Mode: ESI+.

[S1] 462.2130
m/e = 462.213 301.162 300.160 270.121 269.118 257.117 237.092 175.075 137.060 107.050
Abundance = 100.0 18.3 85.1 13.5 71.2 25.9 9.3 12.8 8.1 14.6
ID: Main product ions: 300.160 C18H22NO3+, 269.118 C17H17O3+. Ion C24H32NO8+, likely [M+H]+ of C24H31NO8; structure open. Likely class: Isoquinolines and derivatives. Confidence 0.95. It comes off at 1.1 min.

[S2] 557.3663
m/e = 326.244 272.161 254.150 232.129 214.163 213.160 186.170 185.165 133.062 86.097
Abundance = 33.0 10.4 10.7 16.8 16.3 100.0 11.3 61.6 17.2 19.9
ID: Ion C26H49N6O7+, likely [M+H]+ of C26H48N6O7; structure open. Confidence 0.95. It comes off at 3.6 min.

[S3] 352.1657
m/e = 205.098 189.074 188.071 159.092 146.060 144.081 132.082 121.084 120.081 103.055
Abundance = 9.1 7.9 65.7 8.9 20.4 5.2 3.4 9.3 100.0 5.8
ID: Fragments: 205.098 C11H13N2O2+, 188.071 C11H10NO2+, 146.060 C9H8NO+, 120.081 C8H10N+. C20H21N3O3, seen as [M+H]+. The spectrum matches H-phe-trp-oh, NC(Cc1ccccc1)C(=O)NC(Cc1c[nH]c2ccccc12)C(=O)O (MSI level 2). Class: Carboxylic acids and derivatives. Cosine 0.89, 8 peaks. It comes off at 3.8 min.

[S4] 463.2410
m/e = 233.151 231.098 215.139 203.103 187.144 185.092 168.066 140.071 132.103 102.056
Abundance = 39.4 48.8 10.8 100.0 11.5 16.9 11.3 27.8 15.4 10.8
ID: Ion C19H35N4O9+, likely [M+H]+ of C19H34N4O9; structure open. Confidence 0.98. It comes off at 1.6 min.

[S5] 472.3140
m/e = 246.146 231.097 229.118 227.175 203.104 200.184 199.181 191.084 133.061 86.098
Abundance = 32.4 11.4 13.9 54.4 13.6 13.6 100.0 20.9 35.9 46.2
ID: Ion C22H42N5O6+, likely [M+H]+ of C22H41N5O6; structure open. Likely class: Polypeptides. Confidence 0.95. It comes off at 3.5 min.

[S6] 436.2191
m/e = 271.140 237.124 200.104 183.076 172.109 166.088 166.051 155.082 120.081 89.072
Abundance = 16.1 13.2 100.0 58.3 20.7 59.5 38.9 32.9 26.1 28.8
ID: Main product ions: 200.104 C8H14N3O3+, 166.088 C9H12NO2+, 166.051 C8H8NO3+, 155.082 C7H11N2O2+. Ion C20H30N5O6+, likely [M+H]+ of C20H29N5O6; structure open. Likely class: Polypeptides. Confidence 1.00. It comes off at 1.8 min.
Candidates for C20H29N5O6 [M+H]+, with the chance of each: CC(N)C(=O)NC(CCC(N)=O)C(=O)NC(C)C(=O)NC(Cc1ccccc1)C(=O)O (in silico): 21%; other: 79%

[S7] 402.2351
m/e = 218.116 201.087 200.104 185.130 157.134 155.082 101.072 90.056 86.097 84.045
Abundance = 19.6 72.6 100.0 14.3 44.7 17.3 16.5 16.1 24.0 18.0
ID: Fragment formulas: 201.087 C8H13N2O4+, 200.104 C8H14N3O3+. Ion C17H32N5O6+, likely [M+H]+ of C17H31N5O6; structure open. Likely class: Polypeptides. Confidence 0.97. It comes off at 0.5 min.

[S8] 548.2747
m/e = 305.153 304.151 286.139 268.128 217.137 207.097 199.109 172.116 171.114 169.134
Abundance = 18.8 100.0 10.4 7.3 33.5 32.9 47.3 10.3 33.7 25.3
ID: Assigned ions: 304.151 C12H22N3O6+, 217.137 C10H21N2OS+, 199.109 C9H15N2O3+, 171.114 C8H15N2O2+, 169.134 C9H17N2O+. Ion C23H42N5O8S+, likely [M+H]+ of C23H41N5O8S; structure open. Likely class: Polypeptides. Confidence 0.97. It comes off at 1.9 min.

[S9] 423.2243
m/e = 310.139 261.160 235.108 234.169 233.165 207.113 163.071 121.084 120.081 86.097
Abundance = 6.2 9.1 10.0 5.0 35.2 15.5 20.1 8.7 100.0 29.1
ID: Ion C20H31N4O6+, likely [M+H]+ of C20H30N4O6; structure open. Likely class: Polypeptides. Confidence 0.97. It comes off at 2.5 min.
Candidates for C20H30N4O6 [M+H]+, with the chance of each: CCC(C)C(NC(=O)C(N)Cc1ccccc1)C(=O)NC(CO)C(=O)NCC(=O)O (in silico): 18%; other: 82%

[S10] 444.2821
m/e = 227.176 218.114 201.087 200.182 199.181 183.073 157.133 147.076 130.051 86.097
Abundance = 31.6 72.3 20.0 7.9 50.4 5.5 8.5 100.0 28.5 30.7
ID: Ion C20H38N5O6+, likely [M+H]+ of C20H37N5O6; structure open. Confidence 0.99. It comes off at 1.3 min.

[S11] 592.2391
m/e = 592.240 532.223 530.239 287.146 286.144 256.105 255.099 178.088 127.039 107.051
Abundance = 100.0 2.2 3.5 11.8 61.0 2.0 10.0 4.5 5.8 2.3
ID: Ion C29H38NO12+, likely [M+H]+ of C29H37NO12; structure open. Confidence 0.96. It comes off at 3.4 min.

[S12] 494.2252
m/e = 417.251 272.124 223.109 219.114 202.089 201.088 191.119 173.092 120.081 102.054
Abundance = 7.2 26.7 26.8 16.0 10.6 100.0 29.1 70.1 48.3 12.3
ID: Fragment formulas: 201.088 C8H13N2O4+, 173.092 C7H13N2O3+. Ion C22H32N5O8+, likely [M+H]+ of C22H31N5O8; structure open. Likely class: Polypeptides. Confidence 0.98. It comes off at 1.8 min.
Candidates for C22H31N5O8 [M+H]+, with the chance of each: CC(N)C(=O)NC(CCC(=O)O)C(=O)NC(C)C(=O)NC(Cc1ccccc1)C(=O)NCC(=O)O (in silico): 8%; CC(NC(=O)C(N)CCC(=O)O)C(=O)NC(C)C(=O)NC(Cc1ccccc1)C(=O)NCC(=O)O (in silico): 5%; other: 87%

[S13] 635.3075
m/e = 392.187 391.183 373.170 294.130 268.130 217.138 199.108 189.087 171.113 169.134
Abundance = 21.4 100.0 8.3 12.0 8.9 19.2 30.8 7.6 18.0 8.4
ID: No annotation. It comes off at 1.8 min.

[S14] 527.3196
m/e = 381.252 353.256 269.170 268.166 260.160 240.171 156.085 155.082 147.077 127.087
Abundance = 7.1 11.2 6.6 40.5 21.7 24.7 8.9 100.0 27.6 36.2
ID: Peaks explained: 268.166 C13H22N3O3+, 155.082 C7H11N2O2+. Ion C24H43N6O7+, likely [M+H]+ of C24H42N6O7; structure open. Likely class: Polypeptides. Confidence 0.99. It comes off at 3.2 min.

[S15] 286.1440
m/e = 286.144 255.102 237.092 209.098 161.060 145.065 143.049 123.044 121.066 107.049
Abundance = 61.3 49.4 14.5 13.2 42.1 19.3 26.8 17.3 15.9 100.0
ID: Level 3: related to the [M+H]+ ion of Higenamine, Oc1ccc(CC2NCCc3cc(O)c(O)cc32)cc1, with +CH2 (+14.0157 Da). Likely C17H19NO3, observed as [M+H]+. Most simply one more CH2 (methylated form or homolog), position undetermined. The link is tentative. It comes off at 1.3 min.

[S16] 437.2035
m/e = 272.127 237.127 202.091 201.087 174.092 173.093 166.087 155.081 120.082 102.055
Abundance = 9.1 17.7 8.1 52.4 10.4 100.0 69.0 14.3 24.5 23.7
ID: Ion C20H29N4O7+, likely [M+H]+ of C20H28N4O7; structure open. Likely class: Polypeptides. Confidence 1.00. It comes off at 2.3 min.

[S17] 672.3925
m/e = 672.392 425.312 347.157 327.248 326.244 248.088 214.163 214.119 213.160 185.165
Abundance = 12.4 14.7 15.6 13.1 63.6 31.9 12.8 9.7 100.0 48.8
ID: Main product ions: 326.244 C17H32N3O3+, 213.160 C11H21N2O2+, 185.165 C10H21N2O+. Ion C30H54N7O10+, likely [M+H]+ of C30H53N7O10; structure open. Confidence 0.99. It comes off at 3.6 min.

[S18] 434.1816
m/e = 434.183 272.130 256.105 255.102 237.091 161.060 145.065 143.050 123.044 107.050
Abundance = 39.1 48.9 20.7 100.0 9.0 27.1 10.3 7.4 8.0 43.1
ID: Ion formula C22H28NO8+; adduct and structure open. Likely class: Isoquinolines and derivatives. Confidence 1.00. It comes off at 0.6 min.

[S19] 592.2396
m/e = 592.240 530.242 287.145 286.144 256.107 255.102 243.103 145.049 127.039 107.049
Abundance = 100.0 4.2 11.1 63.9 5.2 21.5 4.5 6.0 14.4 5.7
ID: Peaks explained: 286.144 C17H20NO3+, 255.102 C16H15O3+. Ion C29H38NO12+, likely [M+H]+ of C29H37NO12; structure open. Confidence 0.96. It comes off at 2.1 min.

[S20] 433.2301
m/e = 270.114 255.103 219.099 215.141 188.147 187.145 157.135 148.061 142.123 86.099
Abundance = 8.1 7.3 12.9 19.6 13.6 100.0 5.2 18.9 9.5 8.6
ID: Assigned ions: 219.099 C8H15N2O5+, 187.145 C9H19N2O2+, 148.061 C5H10NO4+, 142.123 C8H16NO+. Ion C18H33N4O8+, likely [M+H]+ of C18H32N4O8; structure open. Likely class: Polypeptides. Confidence 0.98. It comes off at 0.8 min.
Candidates for C18H32N4O8 [M+H]+, with the chance of each: CC(C)CC(NC(=O)C(N)C(C)O)C(=O)NC(C)C(=O)NC(CCC(=O)O)C(=O)O (in silico): 8%; CCC(C)C(NC(=O)C(N)C(C)O)C(=O)NC(C)C(=O)NC(CCC(=O)O)C(=O)O (in silico): 6%; other: 86%

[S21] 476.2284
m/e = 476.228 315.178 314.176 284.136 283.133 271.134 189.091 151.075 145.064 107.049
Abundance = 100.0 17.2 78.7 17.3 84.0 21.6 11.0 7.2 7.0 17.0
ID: Ion C25H34NO8+, likely [M+H]+ of C25H33NO8; structure open. Likely class: Isoquinolines and derivatives. Confidence 0.98. It comes off at 3.0 min.
Candidates for C25H33NO8 [M+H]+, with the chance of each: COc1cc2c(cc1OC)C(Cc1ccc(OC3OC(CO)C(O)C(O)C3O)cc1)N(C)CC2 (in silico): 20%; other: 80%

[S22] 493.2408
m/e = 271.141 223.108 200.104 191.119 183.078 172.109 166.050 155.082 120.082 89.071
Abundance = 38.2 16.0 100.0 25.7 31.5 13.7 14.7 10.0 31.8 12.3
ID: Ion C22H33N6O7+, likely [M+H]+ of C22H32N6O7; structure open. Likely class: Polypeptides. Confidence 0.99. It comes off at 1.5 min.
Candidates for C22H32N6O7 [M+H]+, with the chance of each: CC(N)C(=O)NC(CCC(N)=O)C(=O)NC(C)C(=O)NC(Cc1ccccc1)C(=O)NCC(=O)O (in silico): 19%; other: 81%

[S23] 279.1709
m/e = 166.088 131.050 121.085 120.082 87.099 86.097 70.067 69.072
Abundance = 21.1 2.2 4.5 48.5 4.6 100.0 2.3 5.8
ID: Diagnostic: 120.082 phenylalanine immonium, 86.097 leucine/isoleucine immonium. Putatively H-Leu-Phe-OH (C15H22N2O3, [M+H]+): C(c1ccccc1)C(NC(=O)C(N)CC(C)C)C(=O)O A positional isomer or stereoisomer could give the same spectrum. Compound class: Carboxylic acids and derivatives. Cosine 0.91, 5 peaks. It comes off at 3.3 min.

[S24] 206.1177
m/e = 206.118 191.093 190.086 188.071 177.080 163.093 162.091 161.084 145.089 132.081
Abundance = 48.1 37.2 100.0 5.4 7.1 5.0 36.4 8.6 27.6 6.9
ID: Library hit: Dehydrosalsolidine; C12H15NO2; [M+H]+; COc1cc2c(cc1OC)C(C)=NCC2. Stereochemistry is not determined. (Organoheterocyclic compounds / Dihydroisoquinolines). It comes off at 1.0 min.

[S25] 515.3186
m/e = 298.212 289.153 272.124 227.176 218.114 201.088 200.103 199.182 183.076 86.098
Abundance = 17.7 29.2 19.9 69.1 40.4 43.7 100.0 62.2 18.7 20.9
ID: Unassigned. It comes off at 2.9 min.

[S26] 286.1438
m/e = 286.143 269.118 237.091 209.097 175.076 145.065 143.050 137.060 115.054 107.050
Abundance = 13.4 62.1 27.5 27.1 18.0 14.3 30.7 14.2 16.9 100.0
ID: The precursor loses H3N (ammonia) to 269.118. Diagnostic: 107.050 hydroxybenzyl. Coclaurine, C17H19NO3, [M+H]+, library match (level 2). SMILES COc1cc2c(cc1O)C(Cc1ccc(O)cc1)NCC2. Belongs to Organoheterocyclic compounds > Isoquinolines and derivatives. It comes off at 3.7 min.

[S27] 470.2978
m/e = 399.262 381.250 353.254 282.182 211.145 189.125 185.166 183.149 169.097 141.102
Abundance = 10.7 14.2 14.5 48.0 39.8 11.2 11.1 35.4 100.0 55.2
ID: Peaks explained: 353.254 C18H33N4O3+, 282.182 C14H24N3O3+, 211.145 C11H19N2O2+, 183.149 C10H19N2O+, 169.097 C8H13N2O2+, 141.102 C7H13N2O+. Ion C22H40N5O6+, likely [M+H]+ of C22H39N5O6; structure open. Likely class: Polypeptides. Confidence 0.98. It comes off at 3.2 min.

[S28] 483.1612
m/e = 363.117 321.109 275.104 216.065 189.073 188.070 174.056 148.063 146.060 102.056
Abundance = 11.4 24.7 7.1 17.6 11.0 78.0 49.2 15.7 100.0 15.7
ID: Ion C21H27N2O11+, likely [M+H]+ of C21H26N2O11; structure open. Confidence 0.98. It comes off at 2.2 min.

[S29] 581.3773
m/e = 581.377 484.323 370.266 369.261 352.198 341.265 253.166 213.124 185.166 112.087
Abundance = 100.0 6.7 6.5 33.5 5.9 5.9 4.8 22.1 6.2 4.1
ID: Not annotated. It comes off at 3.0 min.

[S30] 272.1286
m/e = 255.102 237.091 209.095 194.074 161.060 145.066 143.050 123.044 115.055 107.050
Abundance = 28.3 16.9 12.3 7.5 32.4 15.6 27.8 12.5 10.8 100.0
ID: Higenamine, C16H17NO3, [M+H]+, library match (level 2). SMILES C(c1ccc(O)cc1)C1NCCc2cc(O)c(O)cc21 Regioisomers cannot be ruled out by MS2. Compound class: Organoheterocyclic compounds / Isoquinolines and derivatives. It comes off at 1.2 min.

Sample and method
Source given for the study: food metagenome
Mass spectrometer: maXis
Sample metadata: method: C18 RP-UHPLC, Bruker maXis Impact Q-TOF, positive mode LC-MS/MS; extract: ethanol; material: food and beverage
Dataset: Global Foodomics dataset 3500
Tags: food
MassIVE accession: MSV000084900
